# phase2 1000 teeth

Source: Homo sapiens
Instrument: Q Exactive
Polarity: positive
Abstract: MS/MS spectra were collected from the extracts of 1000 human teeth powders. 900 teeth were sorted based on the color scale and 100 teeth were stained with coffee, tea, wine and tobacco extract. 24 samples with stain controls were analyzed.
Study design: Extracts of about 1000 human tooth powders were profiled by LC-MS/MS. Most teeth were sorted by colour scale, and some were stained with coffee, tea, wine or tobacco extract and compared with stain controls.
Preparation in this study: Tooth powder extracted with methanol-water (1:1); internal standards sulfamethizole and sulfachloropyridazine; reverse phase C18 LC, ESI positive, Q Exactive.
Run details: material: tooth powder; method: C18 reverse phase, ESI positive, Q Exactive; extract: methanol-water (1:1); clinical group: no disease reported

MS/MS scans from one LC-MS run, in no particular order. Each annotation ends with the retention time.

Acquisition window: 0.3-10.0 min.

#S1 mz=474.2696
81.0700 (10) (C6H9+)
84.0808 (6) (C5H10N+)
86.0963 (2)
88.0755 (2)
95.0854 (1)
99.0441 (4)
115.0390 (11) (C5H7O3+)
120.0804 (1)
123.1168 (25) (C9H15+)
128.1067 (6) (C7H14NO+)
131.0814 (1)
146.1175 (8) (C7H16NO2+)
158.0816 (1)
159.0652 (8) (C7H11O4+)
220.1180 (9) (C9H18NO5+)
260.1491 (100) (C12H22NO5+)
286.1645 (7) (C14H24NO5+)
342.2283 (2)
474.2703 (50) (C23H40NO9+ (precursor))
Call: C23H40NO9+; most likely C23H39NO9 as [M+H]+. No structure assigned. Estimated probability 0.94. Retention time: 2.7 min.
Candidates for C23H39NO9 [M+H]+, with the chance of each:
  COC(=O)CCC(=O)OCCOCCN1C(C)(C)CC(OC(=O)CCC(=O)OC)CC1(C)C (in silico): 0.22
  other: 0.78

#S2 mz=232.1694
82.0652 (4) (C5H8N+)
95.0856 (2) (C7H11+)
113.0960 (10) (C7H13O+)
119.0853 (1)
123.0804 (1)
131.0855 (1)
145.1009 (2) (C11H13+ (C4H9NO lost))
147.0802 (5) (C10H11O+ (C5H11N lost))
158.1539 (5)
159.0804 (5) (C11H11O+ (C4H11N lost))
161.0960 (15) (C11H13O+ (C4H9N lost))
163.1116 (40) (C11H15O+ (C4H7N lost))
173.0959 (18) (C12H13O+ (C3H9N lost))
185.1327 (1)
189.1270 (1)
190.1221 (2) (C12H16NO+ (C3H6 lost))
203.1427 (2)
215.1430 (12) (C15H19O+ (NH3 lost))
232.1694 (100) (C15H22NO+ (precursor))
Call: Composition C15H22NO+; not identified further. Estimated probability 0.95. Retention time: 3.1 min.

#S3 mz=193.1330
81.0699 (3) (C6H9+)
84.0809 (3) (C5H10N+)
99.0441 (1)
102.0913 (11) (C5H12NO+ (C6H5N lost))
114.0630 (1)
123.1167 (4) (C9H15+ (C2H2N2O lost))
134.0962 (1)
143.0937 (1)
145.0494 (6)
160.0751 (2)
165.1017 (1) (C9H13N2O+ (C2H4 lost))
174.0914 (1)
175.0866 (1)
176.1069 (25) (C11H14NO+ (NH3 lost))
193.1334 (100) (C11H17N2O+ (precursor))
Call: Best ion formula, uncertain: C11H17N2O+. Estimated probability 0.87. Retention time: 2.0 min.

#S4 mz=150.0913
80.0496 (7) (C5H6N+ (C4H6O lost))
91.0542 (2)
94.0649 (3)
105.0334 (21) (C7H5O+ (C2H7N lost))
105.0698 (6) (C8H9+ (CH3NO lost))
108.0806 (2)
122.0963 (100) (C8H12N+ (CO lost))
150.0913 (99) (C9H12NO+ (precursor))
Call: Composition C9H12NO+; not identified further. Estimated probability 1.00. Retention time: 2.5 min.

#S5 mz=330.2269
76.0758 (7) (C3H10NO+)
81.0700 (8) (C6H9+)
84.0808 (6) (C5H10N+)
95.0855 (1)
115.0389 (5) (C5H7O3+)
116.1069 (100) (C6H14NO+)
123.1167 (27) (C9H15+)
133.0493 (1)
142.1225 (4) (C8H16NO+)
198.1849 (2)
330.2271 (55) (C17H32NO5+ (precursor))
Call: C17H32NO5+; most likely C17H31NO5 as [M+H]+. No structure assigned. Class: Fatty Acyls. Estimated probability 0.97. Retention time: 2.0 min.
Candidates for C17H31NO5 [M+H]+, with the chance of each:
  COCCN1C(C)(C)CC(OC(=O)CCCC(=O)O)CC1(C)C (in silico): 0.09
  COCCN1C(C)(C)CC(OC(=O)CCC(=O)OC)CC1(C)C (in silico): 0.06
  other: 0.85

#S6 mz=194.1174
89.0597 (3)
106.0651 (100) (C7H8N+ (C4H8O2 lost))
135.0439 (10) (C8H7O2+ (C3H9N lost))
194.1173 (31) (C11H16NO2+ (precursor))
Call: C11H16NO2+; most likely C11H15NO2 as [M+H]+. No structure assigned. Estimated probability 1.00. Retention time: 3.0 min.
Candidates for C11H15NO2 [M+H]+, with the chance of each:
  ethyl 3-anilinopropanoate, CCOC(=O)CCNc1ccccc1: 0.10
  ethyl 3-(4-aminophenyl)propanoate, CCOC(=O)CCc1ccc(N)cc1: 0.03
  other: 0.87

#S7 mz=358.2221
81.0700 (7) (C6H9+)
84.0809 (3)
86.0600 (2)
86.0964 (4)
87.0441 (35) (C4H7O2+)
95.0854 (1)
102.0910 (1)
104.0706 (4)
115.0389 (6) (C5H7O3+)
116.0704 (1)
123.1167 (24) (C9H15+)
133.0499 (1)
144.1018 (100) (C7H14NO2+)
159.0649 (1)
170.1175 (3)
203.1019 (2)
216.1231 (3)
226.1800 (2)
358.2222 (43) (C18H32NO6+ (precursor))
Call: Composition C18H32NO6+; not identified further. Estimated probability 0.91. Retention time: 2.0 min.

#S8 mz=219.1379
82.9449 (1)
113.0597 (3)
119.0855 (100) (C9H11+)
142.0777 (2)
145.1012 (3)
157.1012 (13) (C12H13+ (C2H6O2 lost))
159.0805 (2)
159.1168 (15) (C12H15+ (C2H4O2 lost))
168.0929 (1)
171.1167 (2)
173.1326 (3)
176.1070 (1)
183.1169 (7) (C14H15+ (2 H2O lost))
201.1274 (5) (C14H17O+ (H2O lost))
Call: Composition C14H19O2+; not identified further. Estimated probability 1.00. Retention time: 3.1 min.

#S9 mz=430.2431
81.0699 (8) (C6H9+)
84.0807 (6) (C5H10N+)
95.0854 (1)
99.0439 (6) (C5H7O2+)
102.0912 (7) (C5H12NO+)
115.0388 (11) (C5H7O3+)
123.1166 (24) (C9H15+)
133.0493 (1)
159.0650 (27) (C7H11O4+)
176.0915 (4)
216.1228 (100) (C10H18NO4+)
242.1383 (4) (C12H20NO4+)
298.2005 (2)
430.2430 (32) (C21H36NO8+ (precursor))
Call: Composition C21H36NO8+; not identified further. Class: Carboxylic acids and derivatives. Estimated probability 0.99. Retention time: 2.4 min.

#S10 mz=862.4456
84.0444 (10) (C4H6NO+)
101.0709 (11) (C4H9N2O+)
115.0865 (33) (C5H11N2O+)
120.0807 (67) (C8H10N+)
169.1334 (43) (C9H17N2O+)
197.1282 (52) (C10H17N2O2+)
198.1235 (18) (C9H16N3O2+)
217.1334 (65) (C13H17N2O+)
226.1185 (100) (C10H16N3O3+)
241.0815 (12) (C10H13N2O5+)
245.1282 (56) (C14H17N2O2+)
257.1241 (27) (C10H17N4O4+)
258.1082 (20) (C10H16N3O5+)
326.1857 (11) (C19H24N3O2+)
344.1966 (18) (C19H26N3O3+)
355.1609 (23)
372.1875 (82)
392.1967 (20) (C23H26N3O3+)
463.2701 (13)
491.2648 (11)
519.2558 (11) (C24H35N6O7+)
862.4457 (34) (C43H60N9O10+ (precursor))
Call: C43H60N9O10+; most likely C43H59N9O10 as [M+H]+. No structure assigned. Estimated probability 0.94. Retention time: 2.5 min.
Candidates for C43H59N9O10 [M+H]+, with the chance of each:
  CC(C)C(N)C(=O)N1CCCC1C(=O)NC(Cc1ccccc1)C(=O)NC(Cc1ccccc1)C(=O)N1CCCC1C(=O)NC(CCC(N)=O)C(=O)NC(CCC(N)=O)C(=O)O (in silico): 0.21
  other: 0.79

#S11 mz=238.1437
86.0964 (1)
99.0438 (8) (C5H7O2+)
103.0387 (5) (C4H7O3+)
113.0596 (1)
120.0807 (23) (C8H10N+)
121.0758 (4)
131.0702 (100) (C6H11O3+)
153.1020 (3)
154.0945 (1)
179.1175 (6)
193.1337 (4)
207.1124 (1)
221.1291 (8)
238.1422 (34) (C13H20NO3+ (precursor))
Call: C13H20NO3+; most likely C13H19NO3 as [M+H]+. No structure assigned. Estimated probability 0.92. Retention time: 2.2 min.
Candidates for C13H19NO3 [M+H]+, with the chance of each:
  COC(=O)C(C)(O)CCN(C)c1ccccc1 (in silico): 0.20
  other: 0.80

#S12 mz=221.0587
107.0602 (1)
108.0680 (3)
159.0791 (1)
169.0632 (1)
170.0711 (1)
185.0821 (14) (C10H9N4+ (HCl lost))
186.0898 (40) (C10H10N4+•)
221.0587 (100) (C10H10ClN4+ (precursor))
Call: C10H10ClN4+; most likely C10H9ClN4 as [M+H]+. No structure assigned. Estimated probability 0.98. Retention time: 2.3 min.
Candidates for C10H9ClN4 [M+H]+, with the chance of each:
  4-N-(6-chloropyridazin-3-yl)benzene-1,4-diamine, Nc1ccc(Nc2ccc(Cl)nn2)cc1: 0.23
  4-N-(5-chloropyrimidin-2-yl)benzene-1,4-diamine, Nc1ccc(Nc2ncc(Cl)cn2)cc1: 0.04
  Nc1ccc(Nc2nccc(Cl)n2)cc1 (in silico): 0.03
  other: 0.70

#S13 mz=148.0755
103.0541 (14) (C8H7+ (CH3NO lost))
105.0698 (5) (C8H9+ (HNCO lost))
106.0651 (2)
120.0808 (1)
131.0490 (100) (C9H7O+ (NH3 lost))
148.0756 (42) (C9H10NO+ (precursor))
Call: Composition C9H10NO+; not identified further. Estimated probability 1.00. Retention time: 2.3 min.

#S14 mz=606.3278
98.0600 (6) (C5H8NO+)
116.0705 (53) (C5H10NO2+)
120.0807 (100) (C8H10N+)
126.0549 (3)
169.1334 (53) (C9H17N2O+)
174.1276 (6) (C12H16N+)
197.1283 (68) (C10H17N2O2+)
217.1335 (75) (C13H17N2O+)
219.1494 (3)
245.1282 (74) (C14H17N2O2+)
263.1388 (39) (C14H19N2O3+)
267.1488 (17) (C17H19N2O+)
271.1804 (5) (C17H23N2O+)
295.1433 (10) (C18H19N2O2+)
326.1853 (11) (C19H24N3O2+)
344.1968 (33) (C19H26N3O3+)
364.2020 (3)
392.1967 (40) (C23H26N3O3+)
463.2700 (34) (C27H35N4O3+)
491.2647 (36) (C28H35N4O4+)
507.2603 (10) (C28H35N4O5+ (C5H9NO lost))
606.3283 (29) (C33H44N5O6+ (precursor))
Call: C33H44N5O6+; most likely C33H43N5O6 as [M+H]+. No structure assigned. Class: Polypeptides. Estimated probability 1.00. Retention time: 2.9 min.
Candidates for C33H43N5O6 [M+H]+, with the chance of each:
  CC(C)C(N)C(=O)N1CCCC1C(=O)NC(Cc1ccccc1)C(=O)NC(Cc1ccccc1)C(=O)N1CCCC1C(=O)O (in silico): 0.22
  other: 0.78

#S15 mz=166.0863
81.0335 (1)
81.0700 (1)
93.0700 (1)
94.0652 (1)
97.0647 (1)
107.0491 (2) (C7H7O+ (C2H5NO lost))
109.0649 (1)
110.0599 (1)
110.9523 (1)
120.0808 (9) (C8H10N+ (CH2O2 lost))
121.0651 (1)
123.0679 (2)
124.0758 (2) (C7H10NO+ (C2H2O lost))
124.0861 (1)
125.0598 (7) (C7H9O2+ (C2H3N lost))
137.0597 (47) (C8H9O2+ (CH3N lost))
138.0547 (5) (C7H8NO2+ (C2H4 lost))
138.0914 (6) (C8H12NO+ (CO lost))
142.9671 (6)
148.0753 (2) (C9H10NO+ (H2O lost))
166.0862 (100) (C9H12NO2+ (precursor))
Call: Composition C9H12NO2+; not identified further. Estimated probability 1.00. Retention time: 2.5 min.

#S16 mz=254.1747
81.0448 (3)
119.0855 (100) (C9H11+)
130.1591 (1)
133.1010 (1)
145.1009 (4)
157.1011 (6) (C12H13+ (C2H11NO3 lost))
159.1168 (24) (C12H15+ (C2H9NO3 lost))
171.1166 (5) (C13H15+ (CH9NO3 lost))
173.1322 (3)
183.1167 (7) (C14H15+ (H9NO3 lost))
201.1272 (21) (C14H17O+ (2 H2O + NH3 lost))
219.1379 (15) (C14H19O2+ (H2O + NH3 lost))
254.1721 (3) (C14H24NO3+ (precursor))
Call: C14H24NO3+; most likely C14H20O3 as [M+NH4]+. No structure assigned. Estimated probability 0.96. Retention time: 3.0 min.

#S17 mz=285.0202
92.0493 (4) (C6H6N+ from *c1ccc(N)cc1)
108.0443 (35) (C6H6NO+)
110.0599 (2) (C6H8NO+)
130.0165 (3) (C4H5ClN3+ from *Nc1ccc(Cl)nn1)
156.0112 (100) (C6H6NO2S+ from *S(=O)(=O)c1ccc(N)cc1)
285.0202 (19) (C10H10ClN4O2S+ (precursor))
Call: C10H9ClN4O2S, seen as [M+H]+. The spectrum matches Sulfachloropyridazine, Nc1ccc(S(=O)(=O)Nc2ccc(Cl)nn2)cc1 (MSI level 2). Retention time: 2.3 min.

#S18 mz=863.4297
84.0446 (30) (C4H6NO+)
86.0601 (29) (C4H8NO+)
86.0965 (38) (C5H12N+)
98.0600 (21) (C5H8NO+)
101.0709 (13) (C4H9N2O+)
115.0866 (30) (C5H11N2O+)
120.0807 (100) (C8H10N+)
136.0751 (44) (C8H10NO+)
169.1334 (43) (C9H17N2O+)
171.0763 (32) (C7H11N2O3+)
197.1284 (77) (C10H17N2O2+)
199.1079 (28) (C9H15N2O3+)
217.1336 (82) (C13H17N2O+)
226.1190 (31) (C10H16N3O3+)
227.1037 (37) (C11H11N6+)
245.1287 (64) (C14H17N2O2+)
258.1084 (25) (C10H16N3O5+)
373.1714 (73)
392.1961 (31) (C23H26N3O3+)
463.2689 (23)
491.2662 (30)
863.4343 (58) (C43H59N8O11+ (precursor))
Call: C43H59N8O11+; most likely C43H58N8O11 as [M+H]+. No structure assigned. Class: Peptidomimetics. Estimated probability 0.95. Retention time: 2.6 min.

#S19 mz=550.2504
84.0443 (1)
86.0964 (5) (C5H12N+)
91.0541 (3)
119.0490 (3)
136.0755 (100) (C8H10NO+)
160.0755 (2)
177.1021 (4)
178.0859 (2)
188.0703 (2)
197.1282 (6) (C10H17N2O2+)
205.0969 (6) (C11H13N2O2+)
222.0760 (3)
223.1076 (26) (C11H15N2O3+)
225.1232 (5) (C11H17N2O3+)
239.1024 (17) (C11H15N2O4+)
251.1022 (8) (C12H15N2O4+)
294.1442 (2)
312.1546 (4) (C14H22N3O5+)
326.1339 (2)
429.2129 (5)
447.2235 (2)
457.2078 (2)
Call: C25H36N5O9+; most likely C25H35N5O9 as [M+H]+. No structure assigned. Class: Polypeptides. Estimated probability 0.99. Retention time: 2.1 min.
Candidates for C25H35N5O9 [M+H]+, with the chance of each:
  CC(C)CC(NC(=O)C1CCC(=O)N1)C(=O)NC(CO)C(=O)NC(Cc1ccc(O)cc1)C(=O)NCC(=O)O (in silico): 0.12
  CCC(C)C(NC(=O)C1CCC(=O)N1)C(=O)NC(CO)C(=O)NC(Cc1ccc(O)cc1)C(=O)NCC(=O)O (in silico): 0.04
  other: 0.84

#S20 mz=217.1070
83.0492 (14) (C5H7O+)
83.0855 (2)
85.0648 (3)
87.0442 (2)
89.0233 (3)
89.0597 (11) (C4H9O2+)
101.0597 (14) (C5H9O2+)
111.0440 (55) (C6H7O2+)
111.0803 (1)
113.0597 (2)
120.0807 (1)
127.0752 (5) (C7H11O2+ (C3H6O3 lost))
129.0545 (22) (C6H9O3+ (C4H8O2 lost))
147.0653 (2)
155.0702 (100) (C8H11O3+ (C2H6O2 lost))
173.0808 (92) (C8H13O4+ (C2H4O lost))
199.0965 (12) (C10H15O4+ (H2O lost))
217.1073 (77) (C10H17O5+ (precursor))
Call: Composition C10H17O5+; not identified further. Estimated probability 0.99. Retention time: 2.2 min.

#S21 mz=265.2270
81.0697 (3)
84.0808 (2)
86.0964 (56) (C5H12N+)
102.0913 (14) (C5H12NO+)
103.1229 (59) (C5H15N2+)
120.0807 (6) (C8H10N+)
123.0805 (2)
123.1168 (5) (C9H15+)
146.1175 (5)
163.1116 (100) (C11H15O+)
166.0865 (2)
215.1516 (3)
265.2273 (14) (C16H29N2O+ (precursor))
Call: Composition C16H29N2O+; not identified further. Estimated probability 0.97. Retention time: 2.0 min.

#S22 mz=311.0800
79.0179 (1)
92.0493 (4) (C6H6N+ from *c1ccc(N)cc1)
93.0572 (1)
96.0441 (1)
108.0442 (30) (C6H6NO+)
110.0599 (1) (C6H8NO+)
127.0499 (2) (C5H7N2O2+)
154.0610 (3) (C6H8N3O2+ from *Nc1cc(OC)nc(OC)n1)
155.0687 (4)
156.0112 (56) (C6H6NO2S+ from *S(=O)(=O)c1ccc(N)cc1)
156.0766 (63) (C6H10N3O2+ from *Nc1cc(OC)nc(OC)n1)
173.0581 (3)
218.0228 (12) (C6H8N3O4S+ from *S(=O)(=O)Nc1cc(OC)nc(OC)n1)
230.0795 (3)
236.0331 (1)
245.1029 (19) (C12H13N4O2+ (H2O2S lost))
311.0800 (100) (C12H15N4O4S+ (precursor))
Call: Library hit: Sulfadimethoxine; C12H14N4O4S; [M+H]+; O(C)c1nc(NS(=O)(=O)c2ccc(N)cc2)cc(OC)n1. Belongs to Benzene and substituted derivatives. Retention time: 2.9 min.

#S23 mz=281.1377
81.0336 (7) (C5H5O+)
81.0698 (2)
82.9450 (2)
83.0492 (25) (C5H7O+)
85.0285 (24) (C4H5O2+)
87.0442 (9) (C4H7O2+)
91.0387 (2)
91.0543 (2)
93.0697 (1)
99.0437 (9) (C5H7O2+)
103.0389 (2)
105.0697 (2)
107.0855 (54) (C8H11+)
111.0440 (20) (C6H7O2+)
119.0854 (8) (C9H11+)
123.1169 (2)
129.0545 (30) (C6H9O3+)
133.0647 (5) (C9H9O+)
135.0803 (100) (C9H11O+)
147.0651 (15) (C6H11O4+)
150.0270 (2)
202.1074 (1)
Call: Composition C15H21O5+; not identified further. Estimated probability 0.99. Retention time: 2.9 min.
Candidates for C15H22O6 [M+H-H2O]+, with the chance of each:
  Cc1ccc(C2OC(CO)C(O)C(C(O)CO)O2)cc1C: 0.09
  Cc1ccc(C2OCC(O)C(C(O)C(O)CO)O2)c(C)c1: 0.05
  other: 0.86
